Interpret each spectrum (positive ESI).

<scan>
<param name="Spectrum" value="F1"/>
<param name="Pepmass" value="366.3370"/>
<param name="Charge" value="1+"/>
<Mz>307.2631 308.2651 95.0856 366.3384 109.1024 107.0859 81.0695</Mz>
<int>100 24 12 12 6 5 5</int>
<annotation>"C20H35O2+ (loss of C3H9N)" "" "C7H11+" "C23H44NO2+ (precursor)" "" "C8H11+" "C6H9+"</annotation>
</scan>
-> Ion C23H44NO2+, likely [M]+ of C23H44NO2; structure open. Estimated probability 0.91. Eluted at 7.5 min.

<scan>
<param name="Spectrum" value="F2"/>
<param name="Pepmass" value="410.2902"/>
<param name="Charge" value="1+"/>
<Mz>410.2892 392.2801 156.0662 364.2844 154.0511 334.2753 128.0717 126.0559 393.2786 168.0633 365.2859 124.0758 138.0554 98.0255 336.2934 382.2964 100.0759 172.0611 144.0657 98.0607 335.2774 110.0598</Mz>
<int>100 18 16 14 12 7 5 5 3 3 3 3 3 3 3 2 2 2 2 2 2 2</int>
<annotation>"C23H40NO5+ (precursor)" "C23H38NO4+ (loss of H2O)" "C7H10NO3+" "C22H38NO3+ (loss of CH2O2)" "" "C21H36NO2+ (loss of C2H4O3)" "" "C6H8NO2+" "" "" "" "C7H10NO+" "C7H8NO2+" "" "" "C22H40NO4+ (loss of CO)" "C5H10NO+" "C7H10NO4+" "C6H10NO3+" "C5H8NO+" "" "C6H8NO+"</annotation>
</scan>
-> Composition C23H40NO5+; not identified further. Estimated probability 0.99. Eluted at 7.7 min.

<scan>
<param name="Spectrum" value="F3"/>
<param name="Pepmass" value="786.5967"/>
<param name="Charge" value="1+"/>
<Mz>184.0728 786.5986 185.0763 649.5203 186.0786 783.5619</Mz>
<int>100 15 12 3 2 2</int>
<annotation>"C5H15NO4P+" "C44H85NO8P+ (precursor)" "" "" "" ""</annotation>
</scan>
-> Composition C44H85NO8P+; not identified further. Likely class: Glycerophospholipids. Estimated probability 0.99. Eluted at 7.9 min.

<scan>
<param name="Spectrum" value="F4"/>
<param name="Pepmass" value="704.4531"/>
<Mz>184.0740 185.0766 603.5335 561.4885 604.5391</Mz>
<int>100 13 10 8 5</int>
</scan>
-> No annotation. Eluted at 8.0 min.

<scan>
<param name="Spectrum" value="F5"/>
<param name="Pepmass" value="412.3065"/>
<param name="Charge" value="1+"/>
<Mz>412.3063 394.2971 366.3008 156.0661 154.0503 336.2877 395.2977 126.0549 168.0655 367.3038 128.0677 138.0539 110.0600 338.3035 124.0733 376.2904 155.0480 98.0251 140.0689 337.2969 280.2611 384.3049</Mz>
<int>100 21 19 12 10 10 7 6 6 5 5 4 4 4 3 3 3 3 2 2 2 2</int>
<annotation>"C23H42NO5+ (precursor)" "C23H40NO4+ (loss of H2O)" "C22H40NO3+ (loss of CH2O2)" "C7H10NO3+" "C7H8NO3+" "" "" "C6H8NO2+" "C8H10NO3+" "" "" "" "C6H8NO+" "" "" "" "" "" "" "" "" ""</annotation>
</scan>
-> Composition C23H42NO5+; not identified further. Estimated probability 0.92. Eluted at 8.0 min.

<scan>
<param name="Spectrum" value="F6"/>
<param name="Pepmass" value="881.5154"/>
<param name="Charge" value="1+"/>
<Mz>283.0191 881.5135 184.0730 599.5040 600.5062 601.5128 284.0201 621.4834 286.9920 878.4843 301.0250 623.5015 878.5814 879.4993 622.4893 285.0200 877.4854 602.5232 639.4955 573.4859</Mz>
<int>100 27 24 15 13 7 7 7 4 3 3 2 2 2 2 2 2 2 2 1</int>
<annotation>"C6H13NaO9P+" "C45H79NaO13P+ (precursor)" "C9H12O4+•" "C39H67O4+" "" "" "" "" "C8H9NaO8P+" "" "" "" "" "" "" "" "" "" "" ""</annotation>
</scan>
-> Ion C45H79NaO13P+, likely [M+Na]+ of C45H79O13P; structure open. Likely class: Glycerophospholipids. Estimated probability 0.97. Eluted at 8.6 min.

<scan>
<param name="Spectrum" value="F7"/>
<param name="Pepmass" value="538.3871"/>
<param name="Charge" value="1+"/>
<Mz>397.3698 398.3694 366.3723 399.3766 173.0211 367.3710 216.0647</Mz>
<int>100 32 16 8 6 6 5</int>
<annotation>"" "" "C24H48NO+ (loss of C3H9O6P)" "" "C3H10O6P+" "" ""</annotation>
</scan>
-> [M+H]+ of LPE 22:0, C27H56NO7P (rule-based lipid annotation). Branching and the place of the chain on the backbone are not determined. Eluted at 8.9 min.

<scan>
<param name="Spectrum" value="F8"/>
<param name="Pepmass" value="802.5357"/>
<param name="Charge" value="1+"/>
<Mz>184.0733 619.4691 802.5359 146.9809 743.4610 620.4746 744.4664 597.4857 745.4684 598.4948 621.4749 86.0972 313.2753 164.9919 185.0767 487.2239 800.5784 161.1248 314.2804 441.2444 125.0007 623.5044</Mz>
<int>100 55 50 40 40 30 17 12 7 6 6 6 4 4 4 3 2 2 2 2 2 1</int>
<annotation>"" "" "C44H78NNaO8P+ (precursor)" "C2H5NaO4P+" "C41H69NaO8P+ (loss of C3H9N)" "" "" "" "" "" "" "C5H12N+" "" "" "" "" "" "" "" "" "" ""</annotation>
</scan>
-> Composition C44H78NNaO8P+; not identified further. Likely class: Glycerophospholipids. Estimated probability 0.94. Eluted at 9.1 min.

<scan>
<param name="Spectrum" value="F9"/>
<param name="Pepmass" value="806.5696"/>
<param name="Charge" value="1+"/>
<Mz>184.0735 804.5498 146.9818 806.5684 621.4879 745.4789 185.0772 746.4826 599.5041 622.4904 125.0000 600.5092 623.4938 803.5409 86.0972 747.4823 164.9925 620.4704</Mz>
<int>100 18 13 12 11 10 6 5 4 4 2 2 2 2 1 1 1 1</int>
<annotation>"C5H15NO4P+" "" "" "C46H81NO8P+ (precursor)" "" "" "" "" "C39H67O4+" "" "" "" "" "" "" "" "" ""</annotation>
</scan>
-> Ion C46H81NO8P+, likely [M+H]+ of C46H80NO8P; structure open. Estimated probability 0.94. Eluted at 9.3 min.

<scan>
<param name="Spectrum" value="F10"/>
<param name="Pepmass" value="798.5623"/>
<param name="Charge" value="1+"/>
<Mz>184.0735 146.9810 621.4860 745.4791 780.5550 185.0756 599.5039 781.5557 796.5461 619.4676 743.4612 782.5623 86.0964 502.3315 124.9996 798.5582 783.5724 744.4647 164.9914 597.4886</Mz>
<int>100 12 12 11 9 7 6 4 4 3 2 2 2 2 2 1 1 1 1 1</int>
<annotation>"C5H15NO4P+" "C3HNO6+•" "" "" "C44H79NO8P+ (loss of H2O)" "" "C39H67O4+ (loss of C5H14NO5P)" "" "" "" "" "" "" "" "" "C44H81NO9P+ (precursor)" "" "" "" ""</annotation>
</scan>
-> [M+H]+ of PC 36:4;O, C44H80NO9P. Estimated probability 0.93. Eluted at 9.4 min.

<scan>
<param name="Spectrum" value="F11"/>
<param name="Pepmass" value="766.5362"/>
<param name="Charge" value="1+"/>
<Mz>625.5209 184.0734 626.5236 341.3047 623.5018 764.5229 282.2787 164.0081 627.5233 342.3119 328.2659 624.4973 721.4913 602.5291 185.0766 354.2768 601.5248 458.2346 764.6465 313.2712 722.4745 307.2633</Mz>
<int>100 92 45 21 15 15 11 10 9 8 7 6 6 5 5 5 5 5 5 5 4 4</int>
<annotation>"C41H69O4+ (loss of C2H8NO4P)" "C5H15NO4P+" "" "C21H41O3+" "" "" "C18H36NO+" "" "" "" "" "" "" "" "" "C17H41NO4P+" "" "" "" "" "C40H69NO8P+ (loss of C3H8)" ""</annotation>
</scan>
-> Composition C43H77NO8P+; not identified further. Likely class: Glycerophospholipids. Estimated probability 0.99. Eluted at 9.5 min.

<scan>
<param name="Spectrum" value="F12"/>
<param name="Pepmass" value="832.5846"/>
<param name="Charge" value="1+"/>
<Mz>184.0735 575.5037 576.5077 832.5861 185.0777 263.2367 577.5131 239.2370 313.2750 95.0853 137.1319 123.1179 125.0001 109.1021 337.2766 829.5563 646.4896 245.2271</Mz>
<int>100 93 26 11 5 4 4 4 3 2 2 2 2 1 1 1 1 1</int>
<annotation>"C5H15NO4P+" "C37H67O4+" "" "C48H83NO8P+ (precursor)" "" "C18H31O+" "" "" "" "" "" "" "" "" "" "" "" ""</annotation>
</scan>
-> Level 3: PC 40:7 | C48H82NO8P | [M+H]+. Only the total of carbons and double bonds is known. Eluted at 9.9 min.

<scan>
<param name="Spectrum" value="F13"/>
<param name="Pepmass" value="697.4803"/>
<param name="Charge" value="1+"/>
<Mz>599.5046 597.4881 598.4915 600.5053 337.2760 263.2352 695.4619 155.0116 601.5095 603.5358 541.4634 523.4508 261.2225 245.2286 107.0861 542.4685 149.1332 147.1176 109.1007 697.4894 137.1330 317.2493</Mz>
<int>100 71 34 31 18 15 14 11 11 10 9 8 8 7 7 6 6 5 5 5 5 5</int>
<annotation>"C39H67O4+ (loss of H3PO4)" "C39H65O4+ (loss of H5O4P)" "" "" "" "" "" "" "" "" "C36H61O3+ (loss of C3H9O5P)" "" "C18H29O+" "" "C8H11+" "" "C11H17+" "C11H15+" "C8H13+" "" "C10H17+" ""</annotation>
</scan>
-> Ion C39H70O8P+, likely [M+H]+ of C39H69O8P; structure open. Likely class: Glycerophospholipids. Estimated probability 0.96. Eluted at 10.0 min.

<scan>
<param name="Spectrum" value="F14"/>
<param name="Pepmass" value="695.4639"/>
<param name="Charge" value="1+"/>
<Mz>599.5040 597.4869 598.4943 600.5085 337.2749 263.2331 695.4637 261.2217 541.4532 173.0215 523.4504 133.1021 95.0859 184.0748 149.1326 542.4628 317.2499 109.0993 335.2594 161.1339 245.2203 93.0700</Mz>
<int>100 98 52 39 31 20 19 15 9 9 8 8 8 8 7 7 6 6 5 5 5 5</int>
<annotation>"C39H67O4+ (loss of HO4P)" "C39H65O4+ (loss of H3PO4)" "C39H66O4+•" "" "C21H37O3+" "" "C39H68O8P+ (precursor)" "C18H29O+" "" "C3H10O6P+" "" "C10H13+" "C7H11+" "" "C11H17+" "" "" "" "C21H35O3+" "" "" "C7H9+"</annotation>
</scan>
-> Ion C39H68O8P+, likely [M+H]+ of C39H67O8P; structure open. Estimated probability 0.93. Eluted at 10.0 min.

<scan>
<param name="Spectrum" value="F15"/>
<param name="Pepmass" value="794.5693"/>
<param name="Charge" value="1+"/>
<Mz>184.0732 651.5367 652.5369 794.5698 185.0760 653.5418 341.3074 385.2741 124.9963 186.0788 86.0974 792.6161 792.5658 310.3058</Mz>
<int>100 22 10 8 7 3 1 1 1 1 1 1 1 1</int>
<annotation>"C5H15NO4P+" "C43H71O4+ (loss of C2H10NO4P)" "" "C45H81NO8P+ (precursor)" "" "" "" "" "" "" "" "" "" ""</annotation>
</scan>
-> Composition C45H81NO8P+; not identified further. Estimated probability 0.99. Eluted at 10.0 min.

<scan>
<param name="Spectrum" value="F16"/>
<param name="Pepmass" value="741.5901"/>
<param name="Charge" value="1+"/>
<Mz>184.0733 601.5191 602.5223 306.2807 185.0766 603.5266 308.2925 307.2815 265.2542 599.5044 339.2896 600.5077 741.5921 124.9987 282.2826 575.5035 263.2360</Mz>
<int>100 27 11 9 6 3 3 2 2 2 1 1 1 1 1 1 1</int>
<annotation>"C5H15NO4P+" "" "" "C20H36NO+" "" "" "" "" "" "" "" "" "C42H82N2O6P+ (precursor)" "" "" "" ""</annotation>
</scan>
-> Precursor ion composition C42H82N2O6P+; no structure assigned. Eluted at 10.0 min.

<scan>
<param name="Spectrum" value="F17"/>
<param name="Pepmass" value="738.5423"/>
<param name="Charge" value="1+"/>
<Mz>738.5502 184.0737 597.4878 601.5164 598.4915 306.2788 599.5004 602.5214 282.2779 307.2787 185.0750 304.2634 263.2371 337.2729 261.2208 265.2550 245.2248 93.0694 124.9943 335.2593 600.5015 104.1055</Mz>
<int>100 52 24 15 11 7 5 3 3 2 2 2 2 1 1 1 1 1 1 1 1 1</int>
<annotation>"C42H77NO7P+ (precursor)" "C5H15NO4P+" "" "" "" "C20H36NO+" "" "" "" "" "" "" "" "" "" "" "" "" "" "" "" ""</annotation>
</scan>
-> ether phosphatidylcholine; PC O-34:5; C42H76NO7P; [M+H]+. Sum composition; the individual chains are not resolved. Eluted at 10.2 min.

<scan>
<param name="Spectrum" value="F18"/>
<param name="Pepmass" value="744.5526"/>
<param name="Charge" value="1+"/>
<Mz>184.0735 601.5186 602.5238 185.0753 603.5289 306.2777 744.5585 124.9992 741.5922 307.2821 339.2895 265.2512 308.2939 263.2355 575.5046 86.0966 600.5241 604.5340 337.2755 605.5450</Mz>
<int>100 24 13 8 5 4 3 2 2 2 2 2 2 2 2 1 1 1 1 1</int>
<annotation>"C5H15NO4P+" "C39H69O4+ (loss of C2H10NO4P)" "" "" "" "" "C41H79NO8P+ (precursor)" "" "" "" "" "" "" "" "" "" "" "" "" ""</annotation>
</scan>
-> Composition C41H79NO8P+; not identified further. Estimated probability 0.99. Eluted at 10.2 min.

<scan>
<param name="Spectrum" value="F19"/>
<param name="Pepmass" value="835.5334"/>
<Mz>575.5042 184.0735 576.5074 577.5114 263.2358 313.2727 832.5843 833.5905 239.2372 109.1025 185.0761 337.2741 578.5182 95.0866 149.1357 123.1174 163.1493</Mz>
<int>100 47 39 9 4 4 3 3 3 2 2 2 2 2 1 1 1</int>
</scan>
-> Unknown. Eluted at 10.3 min.

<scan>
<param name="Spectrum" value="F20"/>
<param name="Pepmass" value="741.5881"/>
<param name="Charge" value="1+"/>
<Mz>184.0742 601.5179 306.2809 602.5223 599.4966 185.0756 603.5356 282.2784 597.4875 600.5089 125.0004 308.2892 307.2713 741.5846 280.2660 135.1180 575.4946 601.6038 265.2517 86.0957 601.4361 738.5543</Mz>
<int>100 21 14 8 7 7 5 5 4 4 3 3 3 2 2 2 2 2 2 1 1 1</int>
<annotation>"C5H15NO4P+" "" "" "" "" "" "" "C18H36NO+" "" "" "" "" "" "C42H82N2O6P+ (precursor)" "" "" "" "" "" "" "" ""</annotation>
</scan>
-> The ion is best explained as C42H82N2O6P+. Eluted at 10.4 min.

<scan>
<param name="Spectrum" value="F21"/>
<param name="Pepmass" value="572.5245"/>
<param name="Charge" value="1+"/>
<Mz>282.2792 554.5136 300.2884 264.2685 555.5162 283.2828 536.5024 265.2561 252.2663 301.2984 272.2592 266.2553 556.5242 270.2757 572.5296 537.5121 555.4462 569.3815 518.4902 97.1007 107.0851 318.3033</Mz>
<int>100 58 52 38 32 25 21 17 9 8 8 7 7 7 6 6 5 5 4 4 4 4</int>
<annotation>"C18H36NO+" "C34H68NO4+ (loss of H2O)" "" "C18H34N+" "" "" "C34H66NO3+ (loss of 2 H2O)" "" "" "" "C16H34NO2+" "" "" "" "C34H70NO5+ (precursor)" "" "" "" "" "C7H13+" "" ""</annotation>
</scan>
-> Ion C34H70NO5+, likely [M+H]+ of C34H69NO5; structure open. Estimated probability 0.99. Eluted at 10.6 min.

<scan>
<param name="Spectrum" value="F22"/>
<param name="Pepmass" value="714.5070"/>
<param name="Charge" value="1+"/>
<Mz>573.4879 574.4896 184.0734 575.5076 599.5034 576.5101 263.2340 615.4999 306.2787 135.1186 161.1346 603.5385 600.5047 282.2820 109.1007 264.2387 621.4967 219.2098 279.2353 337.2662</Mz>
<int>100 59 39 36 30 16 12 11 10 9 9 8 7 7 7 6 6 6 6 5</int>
<annotation>"C37H65O4+ (loss of C2H8NO4P)" "" "C5H15NO4P+" "" "" "" "" "C39H67O5+ (loss of H6NO3P)" "C20H36NO+" "" "" "" "" "" "C8H13+" "" "" "" "" ""</annotation>
</scan>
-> Composition C39H73NO8P+; not identified further. Estimated probability 0.97. Eluted at 10.7 min.

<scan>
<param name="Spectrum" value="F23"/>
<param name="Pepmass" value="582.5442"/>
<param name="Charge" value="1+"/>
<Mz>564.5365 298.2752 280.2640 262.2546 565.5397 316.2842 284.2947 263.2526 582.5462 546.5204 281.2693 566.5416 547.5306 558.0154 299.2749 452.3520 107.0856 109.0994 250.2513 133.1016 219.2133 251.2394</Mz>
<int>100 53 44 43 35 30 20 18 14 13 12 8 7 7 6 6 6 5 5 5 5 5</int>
<annotation>"C36H70NO3+ (loss of H2O)" "C18H36NO2+" "C18H34NO+" "" "" "C18H38NO3+" "C18H38NO+" "" "C36H72NO4+ (precursor)" "" "" "" "" "" "" "" "C8H11+" "" "" "C10H13+" "" ""</annotation>
</scan>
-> Ion C36H72NO4+, likely [M+H]+ of C36H71NO4; structure open. Likely class: Sphingolipids. Estimated probability 0.99. Eluted at 11.2 min.

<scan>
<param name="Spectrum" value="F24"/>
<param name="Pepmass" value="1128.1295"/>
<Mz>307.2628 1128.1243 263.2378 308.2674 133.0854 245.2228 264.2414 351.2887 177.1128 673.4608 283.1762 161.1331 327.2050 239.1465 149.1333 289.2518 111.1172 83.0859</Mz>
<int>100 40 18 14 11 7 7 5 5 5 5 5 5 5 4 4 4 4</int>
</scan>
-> Unassigned. Eluted at 13.0 min.

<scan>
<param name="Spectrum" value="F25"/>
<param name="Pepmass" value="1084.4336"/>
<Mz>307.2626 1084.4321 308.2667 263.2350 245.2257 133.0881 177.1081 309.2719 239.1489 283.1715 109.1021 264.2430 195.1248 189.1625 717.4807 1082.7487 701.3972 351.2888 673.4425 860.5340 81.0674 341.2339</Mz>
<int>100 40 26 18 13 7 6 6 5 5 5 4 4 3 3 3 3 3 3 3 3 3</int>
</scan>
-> Unknown. Eluted at 13.1 min.

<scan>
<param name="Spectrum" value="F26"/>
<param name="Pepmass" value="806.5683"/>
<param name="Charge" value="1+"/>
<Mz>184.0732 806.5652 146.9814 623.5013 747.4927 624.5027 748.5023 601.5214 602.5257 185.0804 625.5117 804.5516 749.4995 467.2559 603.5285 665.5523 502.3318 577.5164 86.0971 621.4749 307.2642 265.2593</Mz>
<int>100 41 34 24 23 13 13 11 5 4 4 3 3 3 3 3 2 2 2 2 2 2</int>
<annotation>"C5H15NO4P+" "C46H81NO8P+ (precursor)" "" "C34H72O7P+ (loss of C12H9NO)" "" "" "C43H73O8P+•" "C39H69O4+" "" "" "" "" "" "" "" "" "" "" "" "" "" ""</annotation>
</scan>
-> Ion C46H81NO8P+, likely [M+H]+ of C46H80NO8P; structure open. Estimated probability 0.94. Eluted at 13.2 min.

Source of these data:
Source given for the study: food metagenome
MS platform: maXis
Method: C18 reverse phase UHPLC, ESI positive, Bruker maXis impact HD
Extract: ethanol-water (19:1)
Material: Sunflower_seeds_hulled_unroasted_without_salt
Setting: solid material, frozen
Food category: food_source_plant
Data set: GFOP - Food - Beverage - Data set 1
Accession: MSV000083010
